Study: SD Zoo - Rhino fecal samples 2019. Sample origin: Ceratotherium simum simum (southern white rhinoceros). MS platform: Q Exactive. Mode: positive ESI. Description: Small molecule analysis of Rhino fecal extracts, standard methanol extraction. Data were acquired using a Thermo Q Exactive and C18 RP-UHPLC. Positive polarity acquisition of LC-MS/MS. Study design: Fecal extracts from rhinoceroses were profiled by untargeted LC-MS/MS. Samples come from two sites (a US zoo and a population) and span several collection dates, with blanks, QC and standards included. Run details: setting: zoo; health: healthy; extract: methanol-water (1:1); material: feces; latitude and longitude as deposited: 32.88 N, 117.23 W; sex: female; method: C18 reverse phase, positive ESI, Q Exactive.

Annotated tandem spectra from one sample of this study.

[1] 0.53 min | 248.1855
High (40-100%) | 248.1857 [precursor]
Mid (10-40%) | 95.0856 [C7H11+ (C5H15NO4 lost)]; 100.0758 [C5H10NO+ (C7H16O3 lost)]; 101.0598 [C5H9O2+ (C7H17NO2 lost)]; 112.0757 [C6H10NO+ (C6H16O3 lost)]; 118.0863 [C5H12NO2+ (C7H14O2 lost)]; 174.1124 [C8H16NO3+ (C4H10O lost)]; 188.1284 [C9H18NO3+ (C3H8O lost)]; 230.1748 [C12H24NO3+ (H2O lost)]; 231.0765
Low (0-10%) | 55.0547 [C4H7+ (C8H19NO4 lost)]; 71.0495 [C4H7O+ (C8H19NO3 lost)]; 83.0494 [C5H7O+ (C7H19NO3 lost)]; 84.0809 [C5H10N+ (C7H16O4 lost)]; 87.0441 [C4H7O2+ (C8H19NO2 lost)]; 152.0707; 156.1022; 170.1183 [C9H16NO2+ (C3H10O2 lost)]; 202.1437 [C10H20NO3+ (C2H6O lost)]; 212.1639 [C12H22NO2+ (2 H2O lost)]; 232.0599
-> Ion formula C12H26NO4+; adduct and structure open.

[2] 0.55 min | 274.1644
High (40-100%) | 128.0705 [C6H10NO2+ (C7H14O3 lost)]; 274.1649 [precursor]
Mid (10-40%) | 84.0810 [C5H10N+ (C8H14O5 lost)]; 86.0604 [C4H8NO+ (C9H16O4 lost)]; 86.0962 [C5H12N+ (C8H12O5 lost)]; 87.0442 [C4H7O2+ (C9H17NO3 lost)]; 100.0755 [C5H10NO+ (C8H14O4 lost)]; 101.0597 [C5H9O2+ (C8H15NO3 lost)]; 130.0866 [C6H12NO2+ (C7H12O3 lost)]; 142.0864 [C7H12NO2+ (C6H12O3 lost)]; 156.1015 [C8H14NO2+ (C5H10O3 lost)]; 158.1174 [C8H16NO2+ (C5H8O3 lost)]; 188.0912 [C8H14NO4+ (C5H10O lost)]
Low (0-10%) | 57.0679; 113.0355; 118.0866 [C5H12NO2+ (C8H12O3 lost)]; 124.0752 [C7H10NO+ (C6H14O4 lost)]; 140.1068 [C8H14NO+ (C5H10O4 lost)]; 144.1026 [C7H14NO2+ (C6H10O3 lost)]; 202.1068 [C9H16NO4+ (C4H8O lost)]; 224.0769; 230.9712; 232.7780; 233.2553; 256.1534; 259.9531
-> Ion formula probably C13H24NO5+.

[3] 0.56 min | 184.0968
High (40-100%) | 138.0914 [C8H12NO+ (CH2O2 lost)]
Mid (10-40%) | 55.0547 [C4H7+ (C5H7NO3 lost)]; 84.0445 [C4H6NO+ (C5H8O2 lost)]; 101.0598 [C5H9O2+ (C4H5NO lost)]; 166.0863 [C9H12NO2+ (H2O lost)]; 184.0969 [precursor]
Low (0-10%) | 59.0496; 70.0654; 82.0654; 83.0493 [C5H7O+ (C4H7NO2 lost)]; 93.0701; 94.0652; 95.0854; 98.0601; 100.0757; 102.0915; 110.0602; 110.0965 [C7H12N+ (C2H2O3 lost)]; 112.0758; 124.0759 [C7H10NO+ (C2H4O2 lost)]; 138.0555; 139.0948; 143.0339; 166.0500; 178.9691
-> Ion formula C9H14NO3+; adduct and structure open.

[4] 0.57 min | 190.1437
High (40-100%) | 172.1331 [C9H18NO2+ (H2O lost)]; 190.1439 [precursor]
Mid (10-40%) | 67.0546 [C5H7+ (C4H13NO3 lost)]; 95.0852 [C7H11+ (C2H9NO3 lost)]; 100.0757 [C5H10NO+ (C4H10O2 lost)]; 109.1014 [C8H13+ (CH7NO3 lost)]; 130.1227 [C7H16NO+ (C2H4O2 lost)]; 137.0961 [C9H13O+ (2 H2O + NH3 lost)]; 148.1333 [C7H18NO2+ (C2H2O lost)]; 154.1228 [C9H16NO+ (2 H2O lost)]; 155.1070 [C9H15O2+ (H2O + NH3 lost)]; 162.0919
Low (0-10%) | 69.0703 [C5H9+ (C4H11NO3 lost)]; 71.0494 [C4H7O+ (C5H13NO2 lost)]; 73.0651 [C4H9O+ (C5H11NO2 lost)]; 86.0603 [C4H8NO+ (C5H12O2 lost)]; 86.0966 [C5H12N+ (C4H8O3 lost)]; 91.0542 [C7H7+ (C2H13NO3 lost)]; 101.0597 [C5H9O2+ (C4H11NO lost)]; 111.0806 [C7H11O+ (C2H9NO2 lost)]; 119.0856 [C9H11+ (H9NO3 lost)]; 126.0917 [C7H12NO+ (C2H8O2 lost)]; 130.0860 [C6H12NO2+ (C3H8O lost)]; 132.1018 [C6H14NO2+ (C3H6O lost)]; 132.9646; 141.9698; 144.1022 [C7H14NO2+ (C2H6O lost)]; 162.0541
-> Ion formula C9H20NO3+; adduct and structure open.

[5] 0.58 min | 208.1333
High (40-100%) | 108.0808 [C7H10N+ (C5H8O2 lost)]; 208.1333 [precursor]
Mid (10-40%) | 55.0548 [C4H7+ (C8H11NO2 lost)]; 101.0598 [C5H9O2+ (C7H9N lost)]
Low (0-10%) | 58.0658; 83.0493 [C5H7O+ (C7H11NO lost)]; 84.9598; 87.0440 [C4H7O2+ (C8H11N lost)]; 100.0756; 108.0441 [C6H6NO+ (C6H12O lost)]; 122.0964 [C8H12N+ (C4H6O2 lost)]; 137.0231; 138.1175; 149.0596 [C9H9O2+ (C3H9N lost)]; 161.0596; 161.8319; 162.0550; 162.0914 [C10H12NO+ (C2H6O lost)]; 165.0644; 166.0734; 166.0868 [C9H12NO2+ (C3H6 lost)]; 180.0660; 180.1017 [C10H14NO2+ (C2H4 lost)]; 190.0859; 197.1226
-> Ion formula C12H18NO2+; adduct and structure open.

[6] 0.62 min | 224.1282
High (40-100%) | 124.0758 [C7H10NO+ (C5H8O2 lost)]; 224.1283 [precursor]
Mid (10-40%) | 55.0547 [C4H7+ (C8H11NO3 lost)]; 101.0600 [C5H9O2+ (C7H9NO lost)]; 206.0798; 207.1128
Low (0-10%) | 55.9806; 59.0499 [C3H7O+ (C9H11NO2 lost)]; 83.0494 [C5H7O+ (C7H11NO2 lost)]; 87.0440 [C4H7O2+ (C8H11NO lost)]; 93.0697 [C7H9+ (C5H9NO3 lost)]; 120.0807 [C8H10N+ (C4H8O3 lost)]; 123.0917; 124.8957; 134.0959 [C9H12N+ (C3H6O3 lost)]; 136.0750 [C8H10NO+ (C4H8O2 lost)]; 136.8984; 152.0704 [C8H10NO2+ (C4H8O lost)]; 163.0385; 165.0550 [C9H9O3+ (C3H9N lost)]; 178.0865 [C10H12NO2+ (C2H6O lost)]; 178.1225 [C11H16NO+ (CH2O2 lost)]; 180.0655 [C9H10NO3+ (C3H8 lost)]; 180.1017 [C10H14NO2+ (C2H4O lost)]; 189.9585; 196.9930
-> Ion formula C12H18NO3+; adduct and structure open.

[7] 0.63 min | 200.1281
High (40-100%) | 200.1281 [precursor]
Mid (10-40%) | 70.0654 [C4H8N+ (C6H10O3 lost)]; 140.1071 [C8H14NO+ (C2H4O2 lost)]; 154.0860 [C8H12NO2+ (C2H6O lost)]; 182.0810
Low (0-10%) | 98.0600 [C5H8NO+ (C5H10O2 lost)]; 100.0755 [C5H10NO+ (C5H8O2 lost)]; 112.0757 [C6H10NO+ (C4H8O2 lost)]; 122.0603 [C7H8NO+ (C3H10O2 lost)]; 128.9507; 140.0704 [C7H10NO2+ (C3H8O lost)]; 158.0815 [C7H12NO3+ (C3H6 lost)]; 176.9807; 182.0451; 182.1175 [C10H16NO2+ (H2O lost)]
-> Ion formula C10H18NO3+; adduct and structure open.

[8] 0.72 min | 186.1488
High (40-100%) | 140.1435 [C9H18N+ (CH2O2 lost)]; 186.1489 [precursor]
Mid (10-40%) | 84.0809 [C5H10N+ (C5H10O2 lost)]
Low (0-10%) | 86.0967 [C5H12N+ (C5H8O2 lost)]; 99.0558; 106.0044; 124.1092; 140.0709; 161.0267
-> Ion C10H20NO2+, likely [M+H]+ of C10H19NO2; structure open. Class: Carboxylic acids and derivatives.
